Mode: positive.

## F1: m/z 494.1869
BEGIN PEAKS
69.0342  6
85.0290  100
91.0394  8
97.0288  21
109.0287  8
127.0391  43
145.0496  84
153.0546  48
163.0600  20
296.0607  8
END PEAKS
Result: Level 3: related to the [M+NH4]+ ion of a known compound, C=CCc1ccc(OC2OC(COC3OC(CO)C(O)C(O)C3O)C(O)C(O)C2O)c(O)c1, with +O -CH2 (+1.9793 Da). So [M+NH4]+ of C20H28O13. The formula is firmer than the structure. tR 3.7 min.
Peak formulas, by exact mass: 69.0342: C4H5O+; 85.0290: C4H5O2+; 91.0394: C3H7O3+; 97.0288: C5H5O2+; 109.0287: C6H5O2+; 127.0391: C6H7O3+; 145.0496: C6H9O4+; 153.0546: C8H9O3+; 163.0600: C6H11O5+

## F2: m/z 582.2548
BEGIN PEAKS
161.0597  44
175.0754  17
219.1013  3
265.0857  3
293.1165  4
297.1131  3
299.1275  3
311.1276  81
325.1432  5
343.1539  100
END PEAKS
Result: C28H40NO12+; most likely C28H36O12 as [M+NH4]+. No structure assigned. tR 5.1 min.
Peak formulas, by exact mass: 161.0597: C10H9O2+; 175.0754: C11H11O2+; 311.1276: C19H19O4+; 325.1432: C20H21O4+; 343.1539: C20H23O5+

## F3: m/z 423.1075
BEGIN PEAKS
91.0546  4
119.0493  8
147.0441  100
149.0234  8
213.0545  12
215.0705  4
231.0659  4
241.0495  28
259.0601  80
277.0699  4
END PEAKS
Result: Composition C23H19O8+; not identified further. tR 5.3 min.
Peak formulas, by exact mass: 119.0493: C8H7O+; 147.0441: C9H7O2+; 149.0234: C8H5O3+; 213.0545: C13H9O3+; 215.0705: C13H11O3+; 241.0495: C14H9O4+; 259.0601: C14H11O5+

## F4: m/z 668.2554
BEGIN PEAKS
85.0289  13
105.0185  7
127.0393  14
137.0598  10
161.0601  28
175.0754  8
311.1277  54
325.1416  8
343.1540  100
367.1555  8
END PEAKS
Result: C31H42NO15+; most likely C31H38O15 as [M+NH4]+. No structure assigned. tR 5.7 min.
Peak formulas, by exact mass: 85.0289: C4H5O2+; 105.0185: C3H5O4+; 127.0393: C6H7O3+; 137.0598: C8H9O2+; 161.0601: C10H9O2+; 175.0754: C11H11O2+; 311.1277: C19H19O4+; 343.1540: C20H23O5+

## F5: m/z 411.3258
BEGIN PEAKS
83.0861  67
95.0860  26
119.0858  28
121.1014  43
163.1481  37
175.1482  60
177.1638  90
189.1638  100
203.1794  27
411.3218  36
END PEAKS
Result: Composition C28H43O2+; not identified further. tR 7.4 min.
Peak formulas, by exact mass: 83.0861: C6H11+; 95.0860: C7H11+; 119.0858: C9H11+; 121.1014: C9H13+; 163.1481: C12H19+; 175.1482: C13H19+; 177.1638: C13H21+; 189.1638: C14H21+; 203.1794: C15H23+; 411.3218: C28H43O2+ (precursor)
Candidates for C28H44O3 [M+H-H2O]+, with the chance of each: 6% CC1CCCC2(C(=O)O)CCC3(C)C(=CCC4C5(C)CCC(O)C(C)C5CCC43C)C12; 4% CC1CCC2(C(=O)O)CCC3(C)C(=CCC4C5(C)CCC(O)CC5CCC43C)C2C1C; 90% other

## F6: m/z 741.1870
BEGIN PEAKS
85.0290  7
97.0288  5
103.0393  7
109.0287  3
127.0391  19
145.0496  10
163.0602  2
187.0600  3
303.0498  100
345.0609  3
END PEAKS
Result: Composition C32H37O20+; not identified further. tR 4.4 min.
Peak formulas, by exact mass: 85.0290: C4H5O2+; 97.0288: C5H5O2+; 103.0393: C4H7O3+; 127.0391: C6H7O3+; 145.0496: C6H9O4+; 303.0498: C15H11O7+

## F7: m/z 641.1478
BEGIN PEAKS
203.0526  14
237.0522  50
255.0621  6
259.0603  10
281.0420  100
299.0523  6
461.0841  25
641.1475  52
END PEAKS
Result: C29H30NaO15+; most likely C29H30O15 as [M+Na]+. No structure assigned. Another ion of the same compound would help confirm this. tR 5.0 min.
Peak formulas, by exact mass: 203.0526: C6H12NaO6+; 237.0522: C13H10NaO3+; 255.0621: C13H12NaO4+; 259.0603: C14H11O5+; 281.0420: C14H10NaO5+; 299.0523: C14H12NaO6+; 461.0841: C23H18NaO9+; 641.1475: C29H30NaO15+ (precursor)

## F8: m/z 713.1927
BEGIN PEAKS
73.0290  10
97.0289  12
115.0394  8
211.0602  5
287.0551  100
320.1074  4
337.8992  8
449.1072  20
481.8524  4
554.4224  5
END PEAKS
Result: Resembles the [M+H]+ spectrum of Camelliaside B (CC1OC(OCC2OC(Oc3c(-c4ccc(O)cc4)oc4cc(O)cc(O)c4c3=O)C(OC3OCC(O)C(O)C3O)C(O)C2O)C(O)C(O)C1O, m/z 727.2080); the precursor differs by -CH2. Formula C31H36O19, [M+H]+. Reads as one CH2 fewer (demethylated form or lower homolog). The link is tentative. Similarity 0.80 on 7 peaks. tR 3.6 min.
Peak formulas, by exact mass: 73.0290: C3H5O2+; 97.0289: C5H5O2+; 115.0394: C5H7O3+; 211.0602: C10H11O5+; 287.0551: C15H11O6+; 449.1072: C21H21O11+

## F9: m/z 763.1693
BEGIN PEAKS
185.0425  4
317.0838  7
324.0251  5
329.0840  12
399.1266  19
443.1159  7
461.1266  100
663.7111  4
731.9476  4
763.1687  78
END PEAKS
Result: C32H36NaO20+; most likely C32H36O20 as [M+Na]+. No structure assigned. Likely class: Flavonoids. tR 4.4 min.
Peak formulas, by exact mass: 317.0838: C11H18NaO9+; 329.0840: C12H18NaO9+; 399.1266: C16H24NaO10+; 443.1159: C17H24NaO12+; 461.1266: C17H26NaO13+; 763.1687: C32H36NaO20+ (precursor)
Candidates for C32H36O20 [M+Na]+, with the chance of each: 10% CC(O)(CC(=O)O)CC(=O)OCC1OC(Oc2c(-c3ccc(O)c(O)c3)oc3cc(O)cc(O)c3c2=O)C(OC2OCC(O)(CO)C2O)C(O)C1O (in silico); 90% other

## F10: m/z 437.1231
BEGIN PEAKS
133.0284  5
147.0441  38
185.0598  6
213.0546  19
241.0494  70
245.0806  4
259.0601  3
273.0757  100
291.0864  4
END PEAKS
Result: Composition C24H21O8+; not identified further. tR 4.9 min.
Peak formulas, by exact mass: 133.0284: C8H5O2+; 147.0441: C9H7O2+; 185.0598: C12H9O2+; 213.0546: C13H9O3+; 241.0494: C14H9O4+; 273.0757: C15H13O5+; 291.0864: C15H15O6+

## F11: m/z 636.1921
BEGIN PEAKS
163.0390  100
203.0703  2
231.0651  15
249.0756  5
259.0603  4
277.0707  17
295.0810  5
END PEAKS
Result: C29H34NO15+; most likely C29H30O15 as [M+NH4]+. No structure assigned. tR 5.0 min.
Peak formulas, by exact mass: 163.0390: C9H7O3+; 231.0651: C13H11O4+; 249.0756: C13H13O5+; 277.0707: C14H13O6+; 295.0810: C14H15O7+

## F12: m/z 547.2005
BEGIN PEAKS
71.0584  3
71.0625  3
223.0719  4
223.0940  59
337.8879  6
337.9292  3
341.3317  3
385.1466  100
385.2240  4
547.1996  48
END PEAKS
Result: Composition C22H36NaO14+; not identified further. tR 3.7 min.
Peak formulas, by exact mass: 223.0940: C10H16NaO4+; 385.1466: C16H26NaO9+; 547.1996: C22H36NaO14+ (precursor)

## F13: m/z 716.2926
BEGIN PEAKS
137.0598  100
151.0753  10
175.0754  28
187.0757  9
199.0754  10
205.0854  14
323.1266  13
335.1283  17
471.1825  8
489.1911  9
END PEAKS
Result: C36H46NO14+; most likely C36H42O14 as [M+NH4]+. No structure assigned. tR 5.3 min.
Peak formulas, by exact mass: 137.0598: C8H9O2+; 151.0753: C9H11O2+; 175.0754: C11H11O2+; 187.0757: C12H11O2+; 199.0754: C13H11O2+; 205.0854: C12H13O3+; 335.1283: C21H19O4+; 489.1911: C29H29O7+

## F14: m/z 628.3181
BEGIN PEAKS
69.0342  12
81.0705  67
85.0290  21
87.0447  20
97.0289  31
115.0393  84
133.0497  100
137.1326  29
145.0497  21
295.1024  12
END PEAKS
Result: C27H50NO15+; most likely C27H46O15 as [M+NH4]+. No structure assigned. tR 5.0 min.
Peak formulas, by exact mass: 69.0342: C4H5O+; 81.0705: C6H9+; 85.0290: C4H5O2+; 87.0447: C4H7O2+; 97.0289: C5H5O2+; 115.0393: C5H7O3+; 133.0497: C5H9O4+; 137.1326: C10H17+; 145.0497: C6H9O4+; 295.1024: C11H19O9+

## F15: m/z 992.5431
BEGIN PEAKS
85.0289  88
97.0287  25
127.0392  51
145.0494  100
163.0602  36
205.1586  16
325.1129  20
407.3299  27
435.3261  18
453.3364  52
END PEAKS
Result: C48H82NO20+; most likely C48H78O20 as [M+NH4]+. No structure assigned. Likely class: Prenol lipids. tR 4.9 min.
Peak formulas, by exact mass: 85.0289: C4H5O2+; 97.0287: C5H5O2+; 127.0392: C6H7O3+; 145.0494: C6H9O4+; 163.0602: C6H11O5+; 205.1586: C14H21O+; 325.1129: C12H21O10+; 435.3261: C30H43O2+; 453.3364: C30H45O3+

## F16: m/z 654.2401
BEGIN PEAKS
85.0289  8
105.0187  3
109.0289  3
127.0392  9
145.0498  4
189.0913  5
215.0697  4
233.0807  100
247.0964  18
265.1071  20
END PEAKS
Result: Composition C30H40NO15+; not identified further. Likely class: Lignan glycosides. tR 5.5 min.
Peak formulas, by exact mass: 85.0289: C4H5O2+; 127.0392: C6H7O3+; 189.0913: C12H13O2+; 215.0697: C13H11O3+; 233.0807: C13H13O4+; 247.0964: C14H15O4+; 265.1071: C14H17O5+

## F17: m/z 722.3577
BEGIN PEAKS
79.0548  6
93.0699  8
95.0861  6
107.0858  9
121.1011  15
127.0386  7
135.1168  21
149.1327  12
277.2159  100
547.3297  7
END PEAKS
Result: Composition C31H57NNaO16+; not identified further. Another ion of the same compound would help confirm this. tR 6.2 min.
Peak formulas, by exact mass: 79.0548: C6H7+; 93.0699: C7H9+; 95.0861: C7H11+; 107.0858: C8H11+; 121.1011: C9H13+; 127.0386: C6H7O3+; 135.1168: C10H15+; 149.1327: C11H17+; 277.2159: C18H29O2+

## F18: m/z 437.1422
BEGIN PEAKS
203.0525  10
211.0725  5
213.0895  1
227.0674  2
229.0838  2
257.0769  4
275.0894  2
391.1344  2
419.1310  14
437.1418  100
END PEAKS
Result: C19H26NaO10+; most likely C19H26O10 as [M+Na]+. No structure assigned. tR 3.7 min.
Peak formulas, by exact mass: 203.0525: C6H12NaO6+; 211.0725: C12H12NaO2+; 213.0895: C12H14NaO2+; 227.0674: C12H12NaO3+; 229.0838: C12H14NaO3+; 275.0894: C13H16NaO5+; 419.1310: C19H24NaO9+ (loss of H2O); 437.1418: C19H26NaO10+ (precursor)

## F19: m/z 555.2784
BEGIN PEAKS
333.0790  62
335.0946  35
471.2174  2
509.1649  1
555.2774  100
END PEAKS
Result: C26H44NaO11+; most likely C26H44O11 as [M+Na]+. No structure assigned. Likely class: Prenol lipids. tR 5.4 min.
Peak formulas, by exact mass: 333.0790: C11H18NaO10+; 335.0946: C11H20NaO10+; 555.2774: C26H44NaO11+ (precursor)

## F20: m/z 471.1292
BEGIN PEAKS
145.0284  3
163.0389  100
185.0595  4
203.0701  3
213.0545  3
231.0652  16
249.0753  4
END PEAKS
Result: Tentative composition C24H23O10+. tR 5.5 min.
Peak formulas, by exact mass: 163.0389: C9H7O3+; 231.0652: C13H11O4+

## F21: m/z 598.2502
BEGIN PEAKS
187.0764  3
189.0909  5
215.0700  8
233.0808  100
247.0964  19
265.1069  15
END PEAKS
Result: C28H40NO13+; most likely C28H36O13 as [M+NH4]+. No structure assigned. Likely class: Lignan glycosides. tR 5.1 min.
Peak formulas, by exact mass: 189.0909: C12H13O2+; 215.0700: C13H11O3+; 233.0808: C13H13O4+; 247.0964: C14H15O4+; 265.1069: C14H17O5+

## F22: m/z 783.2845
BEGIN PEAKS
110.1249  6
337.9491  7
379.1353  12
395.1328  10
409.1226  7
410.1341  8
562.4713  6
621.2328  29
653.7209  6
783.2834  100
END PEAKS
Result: C38H48NaO16+; most likely C38H48O16 as [M+Na]+. No structure assigned. tR 5.4 min.
Peak formulas, by exact mass: 395.1328: C17H24NaO9+; 409.1226: C30H17O2+; 410.1341: C21H23NaO7+•; 783.2834: C38H48NaO16+ (precursor)
Candidates for C38H48O16 [M+Na]+, with the chance of each: 6% COc1cc(C2OCC3C(c4cc(OC)c(OC(C)C(O)c5cc(OC)c(OC6OC(CO)C(O)C(O)C6O)c(OC)c5)c(OC)c4)OCC23)ccc1O (in silico); 6% COc1cc(C2OCC3C(c4cc(OC)c(OC(CO)C(OC)c5ccc(OC6OC(CO)C(O)C(O)C6O)c(OC)c5)c(OC)c4)OCC23)ccc1O (in silico); 4% COc1cc(C(OC)C(CO)Oc2c(OC)cc(C3Oc4c(OC)cc(C=CCO)cc4C3CO)cc2OC)ccc1OC1OC(CO)C(O)C(O)C1O (in silico); 84% other

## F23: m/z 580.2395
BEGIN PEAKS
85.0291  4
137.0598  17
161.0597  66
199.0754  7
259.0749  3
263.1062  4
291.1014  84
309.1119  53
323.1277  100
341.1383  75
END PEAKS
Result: C28H38NO12+; most likely C28H34O12 as [M+NH4]+. No structure assigned. Likely class: 2-arylbenzofuran flavonoids. tR 5.1 min.
Peak formulas, by exact mass: 137.0598: C8H9O2+; 161.0597: C10H9O2+; 199.0754: C13H11O2+; 263.1062: C18H15O2+; 291.1014: C19H15O3+; 309.1119: C19H17O4+; 323.1277: C20H19O4+; 341.1383: C20H21O5+
Candidates for C28H34O12 [M+NH4]+, with the chance of each: 13% COc1cc(C2Oc3c(OC)cc(C=CCO)cc3C2COC(C)=O)ccc1OC1OC(CO)C(O)C(O)C1O (in silico); 87% other

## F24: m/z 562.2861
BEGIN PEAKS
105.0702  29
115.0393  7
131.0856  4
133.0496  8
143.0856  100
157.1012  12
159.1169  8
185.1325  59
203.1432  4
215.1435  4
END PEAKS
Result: C26H44NO12+; most likely C26H40O12 as [M+NH4]+. No structure assigned. tR 4.9 min.
Peak formulas, by exact mass: 105.0702: C8H9+; 115.0393: C5H7O3+; 133.0496: C5H9O4+; 143.0856: C11H11+; 157.1012: C12H13+; 159.1169: C12H15+; 185.1325: C14H17+
Candidates for C26H40O12 [M+NH4]+, with the chance of each: 13% CC1=CCCC(COC2OC(COC3OCC(O)(CO)C3O)C(O)C(O)C2O)=CC2OC(=O)C(C)C2CC1; 87% other

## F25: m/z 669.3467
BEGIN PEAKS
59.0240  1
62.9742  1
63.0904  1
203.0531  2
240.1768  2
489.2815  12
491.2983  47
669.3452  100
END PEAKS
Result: C32H54NaO13+; most likely C32H54O13 as [M+Na]+. No structure assigned. Likely class: Prenol lipids. tR 5.6 min.
Peak formulas, by exact mass: 203.0531: C6H12NaO6+; 489.2815: C26H42NaO7+; 491.2983: C26H44NaO7+; 669.3452: C32H54NaO13+ (precursor)
Candidates for C32H54O13 [M+Na]+, with the chance of each: 10% Lyciumoside VIII, C=CC(C)(CCC=C(C)CCC=C(C)C(O)CC=C(C)COC1OC(CO)C(O)C(O)C1O)OC1OC(CO)C(O)C(O)C1O; 90% other

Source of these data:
Organism or sample type: Plumeria rubra
Instrument: Orbitrap Fusion
Sample: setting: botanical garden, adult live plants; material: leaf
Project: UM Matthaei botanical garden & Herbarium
